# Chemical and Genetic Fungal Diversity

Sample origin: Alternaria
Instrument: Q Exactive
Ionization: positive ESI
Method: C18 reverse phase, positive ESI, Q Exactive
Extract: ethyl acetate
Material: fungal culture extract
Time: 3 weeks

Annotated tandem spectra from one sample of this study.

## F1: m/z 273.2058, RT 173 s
> 81.0698: 49 "C6H9+"
> 95.0854: 48 "C7H11+"
> 107.0854: 38 "C8H11+"
> 109.1010: 59 "C8H13+"
> 135.1166: 41 "C10H15+"
> 151.1115: 79
> 153.1271: 44 "C10H17O+"
> 219.1740: 52 "C15H23O+"
> 237.1844: 100 "C15H25O2+"
> 273.2058: 55 "C15H29O4+ precursor"
What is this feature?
Likely formula C15H28O4 ([M+H]+, ion C15H29O4+).

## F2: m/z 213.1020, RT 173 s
> 57.0701: 4
> 172.0965: 12
> 195.0913: 100 "C13H11N2+"
> 196.0949: 8
> 213.1018: 57 "C13H13N2O+ precursor"
Which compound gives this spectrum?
Likely formula C13H12N2O ([M+H]+, ion C13H13N2O+).
Structure candidates for C13H12N2O [M+H]+, most likely first: Cordysinin C, CC(O)c1nccc2c1[nH]c1ccccc12, p=16% | 2-(9H-beta-Carbolin-1-yl)ethanol, OCCc1nccc2c1[nH]c1ccccc12, p=10% | not listed, p=74%

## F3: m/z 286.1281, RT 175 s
> 83.0490: 9 "C5H7O+"
> 86.0963: 15 "C5H12N+"
> 111.0439: 5 "C6H7O2+"
> 113.0595: 8 "C6H9O2+"
> 194.1173: 10 "C11H16NO2+"
> 222.1121: 78 "C12H16NO3+"
> 240.1226: 100 "C12H18NO4+"
> 241.1261: 6
> 250.1070: 8 "C13H16NO4+"
> 268.1175: 14 "C13H18NO5+"
Identity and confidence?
Likely formula C13H19NO6 ([M+H]+, ion C13H20NO6+). Likely class: Carboxylic acids and derivatives.

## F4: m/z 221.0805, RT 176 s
> 109.1010: 22
> 133.0646: 100 "C9H9O+"
> 147.1166: 18
> 151.0726: 22
> 157.0645: 73 "C11H9O+"
> 175.0750: 21 "C11H11O2+"
> 185.0594: 35 "C12H9O2+"
> 203.0699: 37 "C12H11O3+"
> 203.1793: 38
> 221.0796: 29 "C12H13O4+ precursor"
Which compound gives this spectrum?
Ion formula C12H13O4+; adduct and structure open.

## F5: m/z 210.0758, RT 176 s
> 69.0699: 9 "C5H9+"
> 122.0599: 11 "C7H8NO+"
> 124.0755: 42 "C7H10NO+"
> 131.0853: 12
> 149.0958: 11
> 150.0547: 73 "C8H8NO2+"
> 167.0700: 9 "C9H11O3+"
> 168.1015: 10
> 192.0652: 100 "C10H10NO3+"
> 210.0763: 14 "C10H12NO4+ precursor"
Which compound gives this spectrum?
Likely formula C10H11NO4 ([M+H]+, ion C10H12NO4+).

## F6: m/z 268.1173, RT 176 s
> 55.0181: 5 "C3H3O+"
> 69.0699: 13 "C5H9+"
> 86.0963: 12 "C5H12N+"
> 136.0616: 6
> 137.0231: 6 "C7H5O3+"
> 166.0859: 6 "C9H12NO2+"
> 194.1172: 15 "C11H16NO2+"
> 222.1121: 100 "C12H16NO3+"
> 223.1152: 6
> 240.1226: 57 "C12H18NO4+"
Identity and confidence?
Likely formula C13H17NO5 ([M+H]+, ion C13H18NO5+).

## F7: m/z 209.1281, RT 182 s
> 123.0914: 5 "C7H11N2+"
> 149.0956: 5 "C10H13O+"
> 149.1070: 9 "C9H13N2+"
> 150.0546: 9 "C8H8NO2+"
> 163.1226: 80 "C10H15N2+"
> 164.1066: 8 "C10H14NO+"
> 191.1177: 100 "C11H15N2O+"
> 192.0649: 13
> 192.1212: 7
> 209.1284: 90 "C11H17N2O2+ precursor"
Identity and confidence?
Ion formula C11H17N2O2+; adduct and structure open.

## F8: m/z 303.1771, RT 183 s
> 113.0595: 12 "C6H9O2+"
> 165.0880: 100 "C6H9N6+"
> 195.0986: 87
What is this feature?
Ion formula C11H23N6O4+; adduct and structure open.

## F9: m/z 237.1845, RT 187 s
> 95.0854: 38 "C7H11+"
> 107.0854: 27 "C8H11+"
> 109.1010: 38 "C8H13+"
> 123.1166: 25 "C9H15+"
> 161.1322: 23 "C12H17+"
> 191.0700: 33
> 201.1635: 27 "C15H21+"
> 219.0650: 35
> 219.1740: 44 "C15H23O+"
> 237.1845: 100 "C15H25O2+ precursor"
Best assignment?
Ion formula C15H25O2+; adduct and structure open.

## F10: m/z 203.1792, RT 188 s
> 95.0853: 39 "C7H11+"
> 105.0697: 19 "C8H9+"
> 109.1010: 30 "C8H13+"
> 119.0853: 41 "C9H11+"
> 133.1009: 32 "C10H13+"
> 147.1165: 44 "C11H15+"
> 160.0753: 15
> 161.1321: 42 "C12H17+"
> 175.1478: 18 "C13H19+"
> 203.1790: 100 "C15H23+ precursor"
Identity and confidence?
Ion formula C15H23+; adduct and structure open.

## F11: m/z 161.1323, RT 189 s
> 91.0540: 4 "C7H7+"
> 105.0697: 98 "C8H9+"
> 106.0730: 5
> 118.0649: 15
> 119.0853: 100 "C9H11+"
> 120.0442: 5
> 120.0887: 6
> 133.0646: 10
> 133.1009: 9 "C10H13+"
> 161.1322: 79 "C12H17+ precursor"
Annotation?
Ion formula C12H17+; adduct and structure open.
Structure candidates for C12H18O [M+H-H2O]+, most likely first: 1-ethenyl-2-methyl-5-prop-1-en-2-ylcyclohex-2-en-1-ol, C=CC1(O)CC(C(=C)C)CC=C1C, p=6% | CC1(C)C2CC=C(C3(O)CC3)C1C2, p=6% | 3-(6,6-dimethyl-2-bicyclo[3.1.1]hept-2-enyl)prop-2-en-1-ol, CC1(C)C2CC=C(C=CCO)C1C2, p=4% | 4,7-dimethyl-2,3,4,4a,5,6-hexahydronaphthalen-2-ol, CC1=CC2=CC(O)CC(C)C2CC1, p=3% | not listed, p=81%

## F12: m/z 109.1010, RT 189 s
> 53.0389: 10 "C4H5+"
> 67.0543: 93 "C5H7+"
> 77.9986: 8
> 79.0541: 8 "C6H7+"
> 81.0334: 6
> 81.0698: 35 "C6H9+"
> 86.0062: 6
> 87.0039: 93
> 96.0091: 11
> 109.1010: 100 "C8H13+ precursor"
What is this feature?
Ion formula C8H13+; adduct and structure open.
